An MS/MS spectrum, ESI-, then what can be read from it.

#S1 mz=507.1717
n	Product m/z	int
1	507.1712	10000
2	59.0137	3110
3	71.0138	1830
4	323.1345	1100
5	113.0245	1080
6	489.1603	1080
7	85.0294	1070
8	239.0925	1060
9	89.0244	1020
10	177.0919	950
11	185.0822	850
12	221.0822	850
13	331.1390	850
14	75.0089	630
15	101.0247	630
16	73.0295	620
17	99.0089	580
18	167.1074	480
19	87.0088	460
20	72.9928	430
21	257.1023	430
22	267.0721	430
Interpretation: Fragment formulas: 323.1345 C13H23O9-, 71.0138 C3H3O2-, 59.0137 C2H3O2-. Ion formula C21H31O14-; adduct and structure open. Confidence 0.96. Energy setting: 27.5.

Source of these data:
Study organism: Ardisia japonica
Instrument: Q Exactive
Project: Reference metabolome of Ardisia japonica, several tissues, redundant spectra removed
